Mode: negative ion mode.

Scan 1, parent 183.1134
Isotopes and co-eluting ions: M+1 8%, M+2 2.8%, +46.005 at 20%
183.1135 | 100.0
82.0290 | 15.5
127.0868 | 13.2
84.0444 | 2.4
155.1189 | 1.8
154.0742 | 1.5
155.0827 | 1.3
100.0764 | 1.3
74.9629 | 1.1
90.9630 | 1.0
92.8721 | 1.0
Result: Ion formula C9H15N2O2-; adduct and structure open. Possibly formed in the source. Estimated probability 1.00. RT = 1.9 min Energy setting: 57.
Assigned peaks: 183.1135 C9H15N2O2- (precursor); 155.1189 C8H15N2O- loss of CO; 155.0827 C7H11N2O2- loss of C2H4; 127.0868 C6H11N2O- loss of C3H4O; 100.0764 C5H10NO- loss of C4H5NO; 84.0444 C4H6NO- loss of C5H9NO; 82.0290 C4H4NO-

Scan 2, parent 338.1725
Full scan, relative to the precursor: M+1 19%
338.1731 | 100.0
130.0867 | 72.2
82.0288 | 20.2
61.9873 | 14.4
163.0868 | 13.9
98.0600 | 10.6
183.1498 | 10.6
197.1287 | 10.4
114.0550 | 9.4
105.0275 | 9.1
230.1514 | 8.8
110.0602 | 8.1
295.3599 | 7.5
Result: Ion formula C16H24N3O5-; adduct and structure open. Estimated probability 0.94. RT = 1.9 min Energy setting: 57.
Assigned peaks: 338.1731 C16H24N3O5- (precursor); 197.1287 C10H17N2O2-; 183.1498 C10H19N2O-; 163.0868 C9H11N2O-; 130.0867 C6H12NO2-; 114.0550 C5H8NO2-; 110.0602 C6H8NO-; 98.0600 C5H8NO-; 82.0288 C4H4NO-

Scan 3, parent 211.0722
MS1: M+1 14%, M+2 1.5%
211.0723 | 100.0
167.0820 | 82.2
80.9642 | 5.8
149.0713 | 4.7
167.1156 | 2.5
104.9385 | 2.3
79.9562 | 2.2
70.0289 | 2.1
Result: Likely formula C9H12N2O4 ([M-H]-, ion C9H11N2O4-). Estimated probability 0.98. RT = 1.8 min Energy setting: 57.
Assigned peaks: 211.0723 C9H11N2O4- (precursor); 167.0820 C8H11N2O2- loss of CO2; 149.0713 C8H9N2O- loss of CH2O3

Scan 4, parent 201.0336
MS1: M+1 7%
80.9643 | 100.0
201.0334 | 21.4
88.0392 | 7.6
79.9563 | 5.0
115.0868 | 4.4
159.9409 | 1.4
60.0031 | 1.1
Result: Likely formula C7H10N2O3S ([M-H]-, ion C7H9N2O3S-). Estimated probability 0.99. RT = 1.9 min Energy setting: 57.
Possible structures for C7H10N2O3S [M-H]- (probability): (4-aminoanilino)methanesulfonic acid, Nc1ccc(NCS(=O)(=O)O)cc1 (0.14); (2,5-diaminophenyl)methanesulfonic acid, Nc1ccc(N)c(CS(=O)(=O)O)c1 (0.07); other (0.79)
Assigned peaks: 201.0334 C7H9N2O3S- (precursor); 88.0392 C3H6NO2-; 80.9643 HO3S-

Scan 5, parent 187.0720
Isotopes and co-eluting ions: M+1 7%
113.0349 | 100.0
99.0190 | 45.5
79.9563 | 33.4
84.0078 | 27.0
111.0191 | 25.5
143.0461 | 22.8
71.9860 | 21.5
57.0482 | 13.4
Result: Ion formula C7H11N2O4-; adduct and structure open. Estimated probability 1.00. RT = 1.8 min Energy setting: 57.
Assigned peaks: 143.0461 C5H7N2O3- loss of C2H4O; 113.0349 C4H5N2O2- loss of C3H6O2; 111.0191 C4H3N2O2- loss of C3H8O2; 99.0190 C3H3N2O2- loss of C4H8O2; 84.0078 C3H2NO2-

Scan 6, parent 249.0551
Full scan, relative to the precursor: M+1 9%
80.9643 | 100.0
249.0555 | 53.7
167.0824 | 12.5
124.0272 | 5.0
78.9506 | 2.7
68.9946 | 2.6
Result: Likely formula C8H14N2O5S ([M-H]-, ion C8H13N2O5S-). Likely class: Carboxylic acids and derivatives. Estimated probability 0.99. RT = 1.8 min Energy setting: 57.
Possible structures for C8H14N2O5S [M-H]- (probability): CC(C)C1NC(=O)C(CS(=O)(=O)O)NC1=O (in silico) (0.16); other (0.84)
Assigned peaks: 249.0555 C8H13N2O5S- (precursor); 167.0824 C8H11N2O2- loss of H2O3S; 80.9643 HO3S-

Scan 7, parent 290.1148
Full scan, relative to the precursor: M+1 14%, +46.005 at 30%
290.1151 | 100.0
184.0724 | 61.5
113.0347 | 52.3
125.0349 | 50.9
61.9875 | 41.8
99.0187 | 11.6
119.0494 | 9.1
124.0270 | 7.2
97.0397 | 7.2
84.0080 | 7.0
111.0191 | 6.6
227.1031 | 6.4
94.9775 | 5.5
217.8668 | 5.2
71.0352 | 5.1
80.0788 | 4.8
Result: Ion formula C14H16N3O4-; adduct and structure open. Likely class: Carboxylic acids and derivatives. Estimated probability 0.95. RT = 1.9 min Energy setting: 57.
Assigned peaks: 290.1151 C14H16N3O4- (precursor); 184.0724 C7H10N3O3-; 125.0349 C5H5N2O2-; 119.0494 C8H7O-; 113.0347 C4H5N2O2-; 111.0191 C4H3N2O2-; 99.0187 C3H3N2O2-; 97.0397 C4H5N2O-; 84.0080 C3H2NO2-

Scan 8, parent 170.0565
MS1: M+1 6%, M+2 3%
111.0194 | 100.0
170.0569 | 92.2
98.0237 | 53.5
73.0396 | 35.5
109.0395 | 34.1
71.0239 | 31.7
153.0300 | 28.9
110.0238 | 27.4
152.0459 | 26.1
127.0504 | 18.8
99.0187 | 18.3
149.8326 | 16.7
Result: Ion formula C6H8N3O3-; adduct and structure open. Likely class: Carboxylic acids and derivatives. Estimated probability 1.00. RT = 2.0 min Energy setting: 57.
Assigned peaks: 170.0569 C6H8N3O3- (precursor); 153.0300 C6H5N2O3- loss of NH3; 152.0459 C6H6N3O2- loss of H2O; 127.0504 C5H7N2O2- loss of HNCO; 111.0194 C4H3N2O2- loss of C2H5NO; 110.0238 C5H4NO2- loss of CH4N2O; 109.0395 C5H5N2O- loss of CH3NO2; 99.0187 C3H3N2O2- loss of C3H5NO; 98.0237 C4H4NO2- loss of C2H4N2O; 73.0396 C2H5N2O- loss of C4H3NO2; 71.0239 C2H3N2O- loss of C4H5NO2

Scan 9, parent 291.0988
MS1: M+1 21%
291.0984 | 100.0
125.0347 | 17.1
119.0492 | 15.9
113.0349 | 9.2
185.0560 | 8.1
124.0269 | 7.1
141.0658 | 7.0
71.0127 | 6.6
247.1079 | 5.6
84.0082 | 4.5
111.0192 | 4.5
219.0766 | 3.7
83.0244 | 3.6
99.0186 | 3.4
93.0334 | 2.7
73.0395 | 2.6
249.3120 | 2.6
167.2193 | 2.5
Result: Likely formula C14H16N2O5 ([M-H]-, ion C14H15N2O5-). Likely class: Carboxylic acids and derivatives. Estimated probability 0.98. RT = 1.9 min Energy setting: 57.
Possible structures for C14H16N2O5 [M-H]- (probability): O=C(O)CCC1NC(=O)C(Cc2ccc(O)cc2)NC1=O (in silico) (0.21); other (0.79)
Assigned peaks: 291.0984 C14H15N2O5- (precursor); 247.1079 C13H15N2O3- loss of CO2; 219.0766 C11H11N2O3- loss of C3H4O2; 185.0560 C7H9N2O4-; 141.0658 C6H9N2O2-; 125.0347 C5H5N2O2-; 119.0492 C8H7O-; 113.0349 C4H5N2O2-; 111.0192 C4H3N2O2-; 99.0186 C3H3N2O2-; 93.0334 C6H5O-; 84.0082 C3H2NO2-; 83.0244 C3H3N2O-; 73.0395 C2H5N2O-; 71.0127 C3H3O2-

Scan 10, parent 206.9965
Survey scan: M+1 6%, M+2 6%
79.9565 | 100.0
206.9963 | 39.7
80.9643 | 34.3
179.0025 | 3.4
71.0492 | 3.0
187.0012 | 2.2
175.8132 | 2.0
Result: Likely formula C6H8O6S ([M-H]-, ion C6H7O6S-). Estimated probability 0.99. RT = 1.7 min Energy setting: 57.
Possible structures for C6H8O6S [M-H]- (probability): furaneol sulfate, CC1=C(OS(=O)(=O)O)C(=O)C(C)O1 (0.10); 4.5-Dimethyl-3-hydroxy-2,5-dihydrofuran-2-one sulfate, CC1=C(OS(=O)(=O)O)C(=O)OC1C (0.08); other (0.82)
Assigned peaks: 206.9963 C6H7O6S- (precursor); 80.9643 HO3S-

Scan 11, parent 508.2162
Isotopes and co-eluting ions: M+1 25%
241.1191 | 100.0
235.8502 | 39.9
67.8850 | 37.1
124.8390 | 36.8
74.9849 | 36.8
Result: Not annotated. RT = 1.7 min Energy setting: 57.

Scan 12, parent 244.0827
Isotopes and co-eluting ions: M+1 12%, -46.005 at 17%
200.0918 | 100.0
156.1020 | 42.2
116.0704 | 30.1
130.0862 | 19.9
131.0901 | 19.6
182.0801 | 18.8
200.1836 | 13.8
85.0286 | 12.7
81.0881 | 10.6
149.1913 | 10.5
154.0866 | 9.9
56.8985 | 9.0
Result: Ion formula C10H14NO6-; adduct and structure open. Likely class: Carboxylic acids and derivatives. Estimated probability 0.99. RT = 2.0 min Energy setting: 57.
Assigned peaks: 200.0918 C9H14NO4- loss of CO2; 182.0801 C9H12NO3- loss of CH2O3; 156.1020 C8H14NO2- loss of C2O4; 154.0866 C8H12NO2- loss of C2H2O4; 130.0862 C6H12NO2-; 116.0704 C5H10NO2-; 85.0286 C4H5O2-

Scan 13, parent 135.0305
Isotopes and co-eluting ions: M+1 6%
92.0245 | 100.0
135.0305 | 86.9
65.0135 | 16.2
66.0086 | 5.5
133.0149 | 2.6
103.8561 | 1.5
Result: Likely formula C5H4N4O ([M-H]-, ion C5H3N4O-). Estimated probability 1.00. RT = 1.7 min Energy setting: 57.
Possible structures for C5H4N4O [M-H]- (probability): Hypoxanthine, Oc1ncnc2nc[nH]c12 (0.26); Allopurinol, Oc1ncnc2n[nH]cc12 (0.16); 2-Hydroxypurine, O=c1ncc2[nH]cnc2[nH]1 (0.05); other (0.53)
Assigned peaks: 135.0305 C5H3N4O- (precursor); 92.0245 C4H2N3- loss of HNCO; 65.0135 C3HN2- loss of C2H2N2O

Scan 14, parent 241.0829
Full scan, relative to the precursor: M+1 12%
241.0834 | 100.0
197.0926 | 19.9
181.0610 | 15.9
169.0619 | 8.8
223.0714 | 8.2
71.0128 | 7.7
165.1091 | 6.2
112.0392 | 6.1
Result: Ion formula C10H13N2O5-; adduct and structure open. Estimated probability 1.00. RT = 2.0 min Energy setting: 57.
Assigned peaks: 241.0834 C10H13N2O5- (precursor); 223.0714 C10H11N2O4- loss of H2O; 197.0926 C9H13N2O3- loss of CO2; 181.0610 C8H9N2O3- loss of C2H4O2; 169.0619 C7H9N2O3- loss of C3H4O2; 112.0392 C5H6NO2-; 71.0128 C3H3O2-

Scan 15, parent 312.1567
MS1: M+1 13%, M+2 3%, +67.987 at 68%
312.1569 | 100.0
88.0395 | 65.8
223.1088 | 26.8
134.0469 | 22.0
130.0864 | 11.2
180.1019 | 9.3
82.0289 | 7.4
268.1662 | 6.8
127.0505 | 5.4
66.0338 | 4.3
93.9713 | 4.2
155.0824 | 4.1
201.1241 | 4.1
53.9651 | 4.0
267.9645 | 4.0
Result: Ion formula C14H22N3O5-; adduct and structure open. Estimated probability 0.99. RT = 1.9 min Energy setting: 57.
Assigned peaks: 312.1569 C14H22N3O5- (precursor); 268.1662 C13H22N3O3- loss of CO2; 223.1088 C11H15N2O3- loss of C3H7NO2; 201.1241 C9H17N2O3-; 180.1019 C10H14NO2-; 155.0824 C7H11N2O2-; 130.0864 C6H12NO2-; 127.0505 C5H7N2O2-; 88.0395 C3H6NO2-; 82.0289 C4H4NO-; 66.0338 C4H4N-

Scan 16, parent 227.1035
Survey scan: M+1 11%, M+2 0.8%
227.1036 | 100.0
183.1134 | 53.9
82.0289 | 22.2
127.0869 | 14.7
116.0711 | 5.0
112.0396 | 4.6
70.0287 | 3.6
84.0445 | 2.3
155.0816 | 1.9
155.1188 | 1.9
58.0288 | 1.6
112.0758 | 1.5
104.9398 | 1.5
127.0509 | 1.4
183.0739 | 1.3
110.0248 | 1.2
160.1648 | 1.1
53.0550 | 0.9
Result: Ion formula C10H15N2O4-; adduct and structure open. Likely class: Carboxylic acids and derivatives. Estimated probability 1.00. RT = 1.9 min Energy setting: 57.
Assigned peaks: 227.1036 C10H15N2O4- (precursor); 183.1134 C9H15N2O2- loss of CO2; 127.0869 C6H11N2O-; 116.0711 C5H10NO2-; 112.0396 C5H6NO2-; 84.0445 C4H6NO-; 82.0289 C4H4NO-; 70.0287 C3H4NO-

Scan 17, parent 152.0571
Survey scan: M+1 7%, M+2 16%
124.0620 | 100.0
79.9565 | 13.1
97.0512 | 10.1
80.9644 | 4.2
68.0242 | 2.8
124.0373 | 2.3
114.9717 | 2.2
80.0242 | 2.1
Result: Tentative composition C5H6N5O-. Estimated probability 0.60. RT = 1.9 min Energy setting: 57.

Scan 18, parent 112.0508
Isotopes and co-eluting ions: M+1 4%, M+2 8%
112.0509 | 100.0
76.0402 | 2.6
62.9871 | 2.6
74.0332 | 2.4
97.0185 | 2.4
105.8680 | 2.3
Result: Unknown. RT = 1.7 min Energy setting: 57.

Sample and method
Mass spectrometer: Thermo Q Exactive HF hybrid Orbitrap
Preparation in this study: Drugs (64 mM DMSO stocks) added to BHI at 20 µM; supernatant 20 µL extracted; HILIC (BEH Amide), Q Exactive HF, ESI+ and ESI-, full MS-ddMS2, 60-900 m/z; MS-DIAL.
Sample: run type: medium control; treatment: Vesamicolhydrochloride; material: bacterial growth medium; dose: 20 µM; medium: Brain Heart Infusion
Data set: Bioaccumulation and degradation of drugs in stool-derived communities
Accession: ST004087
